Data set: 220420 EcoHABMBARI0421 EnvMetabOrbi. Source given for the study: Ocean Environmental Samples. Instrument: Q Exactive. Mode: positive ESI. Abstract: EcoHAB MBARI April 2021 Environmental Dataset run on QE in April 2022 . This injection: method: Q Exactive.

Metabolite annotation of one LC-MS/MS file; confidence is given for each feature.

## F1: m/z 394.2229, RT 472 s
m=377.1970;h=0.922 = C21H29O6+ loss of NH3
m=377.1584;h=0.519
m=359.1858;h=1.000 = C21H27O5+ loss of H2O + NH3
m=359.1484;h=0.313
m=345.1703;h=0.344 = C20H25O5+ loss of CH7NO
m=341.1753;h=0.447 = C21H25O4+ loss of 2 H2O + NH3
m=331.1913;h=0.484 = C20H27O4+ loss of CH5NO2
m=331.1544;h=0.324 = C19H23O5+ loss of C2H9NO
m=327.1597;h=0.215 = C20H23O4+ loss of CH9NO2
m=317.1754;h=0.378 = C19H25O4+ loss of C2H7NO2
m=313.1802;h=0.521 = C20H25O3+ loss of CH7NO3
m=299.1642;h=0.339 = C19H23O3+ loss of C2H9NO3
m=299.1275;h=0.190 = C18H19O4+ loss of C3H13NO2
m=295.1681;h=0.179
m=285.1794;h=0.193
m=285.1488;h=0.185 = C18H21O3+
m=271.1694;h=0.243 = C18H23O2+
m=257.1541;h=0.204 = C17H21O2+
m=257.1176;h=0.186
m=161.0962;h=0.179 = C11H13O+
m=145.1017;h=0.201 = C11H13+
m=119.0856;h=0.202 = C9H11+
Best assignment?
Likely formula C21H28O6 ([M+NH4]+, ion C21H32NO6+). Estimated probability 0.96.

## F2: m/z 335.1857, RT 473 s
m=335.1853;h=1.000 = C19H27O5+ (precursor)
m=317.2112;h=0.107
m=317.1749;h=0.210 = C19H25O4+ loss of H2O
m=303.1592;h=0.633 = C18H23O4+ loss of CH4O
m=289.1790;h=0.121
m=258.0969;h=0.108
m=257.1546;h=0.116 = C17H21O2+ loss of C2H6O3
m=243.1379;h=0.096 = C16H19O2+ loss of C3H8O3
m=233.1176;h=0.979 = C14H17O3+
m=219.1020;h=0.191 = C13H15O3+
m=215.1074;h=0.101 = C14H15O2+
m=205.1227;h=0.237 = C13H17O2+
m=197.1327;h=0.119 = C15H17+
m=171.1169;h=0.108 = C13H15+
m=157.1014;h=0.103 = C12H13+
m=149.0960;h=0.102 = C10H13O+
m=149.0600;h=0.150 = C9H9O2+
m=131.0859;h=0.096 = C10H11+
m=129.0551;h=0.098 = C6H9O3+
m=123.0807;h=0.105 = C8H11O+
m=107.0854;h=0.119 = C8H11+
m=97.0286;h=0.610 = C5H5O2+
Annotation?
Ion formula C19H27O5+; adduct and structure open. Estimated probability 1.00.

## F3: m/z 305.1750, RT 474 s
m=305.1751;h=1.000 = C18H25O4+ (precursor)
m=287.1646;h=0.278 = C18H23O3+ loss of H2O
m=259.1696;h=0.117 = C17H23O2+ loss of CH2O2
m=247.1335;h=0.115 = C15H19O3+ loss of C3H6O
m=245.1545;h=0.118 = C16H21O2+ loss of C2H4O2
m=231.1383;h=0.222 = C15H19O2+ loss of C3H6O2
m=231.1027;h=0.137 = C14H15O3+ loss of C4H10O
m=227.1433;h=0.132 = C16H19O+ loss of C2H6O3
m=213.0910;h=0.109
m=205.1229;h=0.102 = C13H17O2+
m=203.1067;h=0.105 = C13H15O2+
m=189.1276;h=0.132 = C13H17O+
m=189.0914;h=0.108 = C12H13O2+
m=187.1119;h=0.093 = C13H15O+
m=175.0757;h=0.203 = C11H11O2+
m=163.0757;h=0.119 = C10H11O2+
m=157.1015;h=0.102 = C12H13+
m=151.0756;h=0.308 = C9H11O2+
m=149.0600;h=0.172 = C9H9O2+
m=121.0650;h=0.125 = C8H9O+
m=109.0650;h=0.098 = C7H9O+
m=93.0701;h=0.102 = C7H9+
What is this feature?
Ion formula C18H25O4+; adduct and structure open. Estimated probability 1.00.
